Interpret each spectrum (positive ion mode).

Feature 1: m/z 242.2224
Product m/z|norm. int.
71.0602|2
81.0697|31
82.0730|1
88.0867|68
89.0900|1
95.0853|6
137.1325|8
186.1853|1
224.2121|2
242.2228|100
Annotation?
Tentative composition C13H28N3O+. Observed at 352 s.
Assigned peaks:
242.2228 = C13H28N3O+ (precursor)
137.1325 = C10H17+ loss of C3H11N3O
95.0853 = C7H11+ loss of C6H17N3O
88.0867 = C3H10N3+ loss of C10H18O
81.0697 = C6H9+ loss of C7H19N3O

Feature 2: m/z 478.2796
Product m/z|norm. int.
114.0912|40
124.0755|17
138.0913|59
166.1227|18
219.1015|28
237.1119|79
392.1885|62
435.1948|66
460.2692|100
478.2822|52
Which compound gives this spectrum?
Ion formula C26H40NO7+; adduct and structure open. Observed at 346 s.
Assigned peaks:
478.2822 = C26H40NO7+ (precursor)
460.2692 = C26H38NO6+ loss of H2O
237.1119 = C13H17O4+
219.1015 = C13H15O3+
166.1227 = C10H16NO+
138.0913 = C8H12NO+
124.0755 = C7H10NO+
114.0912 = C6H12NO+

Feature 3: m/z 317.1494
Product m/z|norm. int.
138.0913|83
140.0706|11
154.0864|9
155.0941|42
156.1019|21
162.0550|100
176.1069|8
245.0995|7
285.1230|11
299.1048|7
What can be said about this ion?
Ion formula C17H21N2O4+; adduct and structure open. Observed at 323 s.
Assigned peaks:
285.1230 = C16H17N2O3+ loss of CH4O
176.1069 = C11H14NO+ loss of C6H7NO3
162.0550 = C9H8NO2+ loss of C8H13NO2
156.1019 = C8H14NO2+ loss of C9H7NO2
154.0864 = C8H12NO2+ loss of C9H9NO2
140.0706 = C7H10NO2+ loss of C10H11NO2
138.0913 = C8H12NO+ loss of C9H9NO3

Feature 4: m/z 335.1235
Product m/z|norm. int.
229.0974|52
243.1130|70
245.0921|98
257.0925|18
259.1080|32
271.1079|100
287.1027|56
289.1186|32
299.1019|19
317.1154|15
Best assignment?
Likely formula C16H18N2O6 ([M+H]+, ion C16H19N2O6+). Observed at 269 s.
Assigned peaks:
299.1019 = C16H15N2O4+ loss of 2 H2O
289.1186 = C15H17N2O4+ loss of CH2O2
287.1027 = C15H15N2O4+ loss of CH4O2
271.1079 = C15H15N2O3+ loss of CH2O2 + H2O
259.1080 = C14H15N2O3+ loss of C2H4O3
257.0925 = C14H13N2O3+ loss of C2H6O3
245.0921 = C13H13N2O3+ loss of C3H6O3
243.1130 = C14H15N2O2+ loss of C2H4O4
229.0974 = C13H13N2O2+ loss of C3H6O4

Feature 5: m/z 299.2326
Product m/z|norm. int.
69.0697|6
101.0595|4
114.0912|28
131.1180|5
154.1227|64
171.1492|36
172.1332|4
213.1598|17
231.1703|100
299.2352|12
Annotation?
Likely formula C16H30N2O3 ([M+H]+, ion C16H31N2O3+). Observed at 235 s.
Assigned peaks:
299.2352 = C16H31N2O3+ (precursor)
231.1703 = C11H23N2O3+ loss of C5H8
213.1598 = C11H21N2O2+ loss of C5H10O
172.1332 = C9H18NO2+ loss of C7H13NO
171.1492 = C9H19N2O+ loss of C7H12O2
154.1227 = C9H16NO+ loss of C7H15NO2
131.1180 = C6H15N2O+ loss of C10H16O2
114.0912 = C6H12NO+ loss of C10H19NO2
69.0697 = C5H9+

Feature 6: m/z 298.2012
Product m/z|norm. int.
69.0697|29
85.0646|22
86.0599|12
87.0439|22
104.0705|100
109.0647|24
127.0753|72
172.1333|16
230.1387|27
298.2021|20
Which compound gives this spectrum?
Ion formula C16H28NO4+; adduct and structure open. Observed at 315 s.
Assigned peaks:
298.2021 = C16H28NO4+ (precursor)
230.1387 = C11H20NO4+ loss of C5H8
172.1333 = C9H18NO2+ loss of C7H10O2
127.0753 = C7H11O2+ loss of C9H17NO2
109.0647 = C7H9O+ loss of C9H19NO3
104.0705 = C4H10NO2+ loss of C12H18O2
87.0439 = C4H7O2+
86.0599 = C4H8NO+
85.0646 = C5H9O+
69.0697 = C5H9+

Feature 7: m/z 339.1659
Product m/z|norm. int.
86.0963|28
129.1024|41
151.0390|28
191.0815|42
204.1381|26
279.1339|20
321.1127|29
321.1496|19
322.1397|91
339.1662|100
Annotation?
Tentative composition C15H23N4O5+. Observed at 239 s.
Assigned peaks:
339.1662 = C15H23N4O5+ (precursor)
322.1397 = C15H20N3O5+ loss of NH3
279.1339 = C14H19N2O4+ loss of CH4N2O
204.1381 = C13H18NO+ loss of C2H5N3O4
191.0815 = C10H11N2O2+ loss of C5H12N2O3
151.0390 = C8H7O3+ loss of C7H16N4O2
129.1024 = C6H13N2O+
86.0963 = C5H12N+

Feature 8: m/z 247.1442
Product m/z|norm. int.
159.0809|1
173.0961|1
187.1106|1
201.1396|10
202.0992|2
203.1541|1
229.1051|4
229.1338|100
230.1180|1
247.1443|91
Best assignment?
Ion formula C14H19N2O2+; adduct and structure open. Observed at 253 s.
Assigned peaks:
247.1443 = C14H19N2O2+ (precursor)
229.1338 = C14H17N2O+ loss of H2O

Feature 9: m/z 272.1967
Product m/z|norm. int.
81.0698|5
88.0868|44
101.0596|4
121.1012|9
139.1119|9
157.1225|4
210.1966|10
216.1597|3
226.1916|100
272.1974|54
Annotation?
Tentative composition C13H26N3O3+. Observed at 254 s.
Assigned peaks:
272.1974 = C13H26N3O3+ (precursor)
226.1916 = C12H24N3O+ loss of CH2O2
210.1966 = C12H24N3+ loss of CH2O3
139.1119 = C9H15O+ loss of C4H11N3O2
121.1012 = C9H13+ loss of C4H13N3O3
88.0868 = C3H10N3+ loss of C10H16O3
81.0698 = C6H9+ loss of C7H17N3O3

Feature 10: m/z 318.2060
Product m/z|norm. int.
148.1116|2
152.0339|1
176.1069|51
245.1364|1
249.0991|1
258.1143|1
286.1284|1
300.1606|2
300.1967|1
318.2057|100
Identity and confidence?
Ion formula C19H28NO3+; adduct and structure open. Observed at 348 s.
Assigned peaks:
318.2057 = C19H28NO3+ (precursor)
176.1069 = C11H14NO+ loss of C8H14O2

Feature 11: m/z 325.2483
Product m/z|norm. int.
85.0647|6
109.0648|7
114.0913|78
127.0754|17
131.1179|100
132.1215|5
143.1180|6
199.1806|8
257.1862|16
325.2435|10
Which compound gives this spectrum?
Likely formula C18H32N2O3 ([M+H]+, ion C18H33N2O3+). Observed at 318 s.
Assigned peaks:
257.1862 = C13H25N2O3+ loss of C5H8
199.1806 = C11H23N2O+ loss of C7H10O2
143.1180 = C7H15N2O+ loss of C11H18O2
131.1179 = C6H15N2O+ loss of C12H18O2
127.0754 = C7H11O2+ loss of C11H22N2O
114.0913 = C6H12NO+
109.0648 = C7H9O+
85.0647 = C5H9O+

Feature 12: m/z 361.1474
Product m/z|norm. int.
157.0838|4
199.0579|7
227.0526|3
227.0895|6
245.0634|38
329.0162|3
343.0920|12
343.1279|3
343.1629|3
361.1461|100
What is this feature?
Ion formula C15H22N4NaO5+; adduct and structure open. Another ion of the same compound would help confirm this. Observed at 249 s.
Assigned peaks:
361.1461 = C15H22N4NaO5+ (precursor)
245.0634 = C9H10N4NaO3+ loss of C6H12O2
157.0838 = C6H14NaO3+

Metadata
Source given for the study: environmental samples
MS platform: Q Exactive
Study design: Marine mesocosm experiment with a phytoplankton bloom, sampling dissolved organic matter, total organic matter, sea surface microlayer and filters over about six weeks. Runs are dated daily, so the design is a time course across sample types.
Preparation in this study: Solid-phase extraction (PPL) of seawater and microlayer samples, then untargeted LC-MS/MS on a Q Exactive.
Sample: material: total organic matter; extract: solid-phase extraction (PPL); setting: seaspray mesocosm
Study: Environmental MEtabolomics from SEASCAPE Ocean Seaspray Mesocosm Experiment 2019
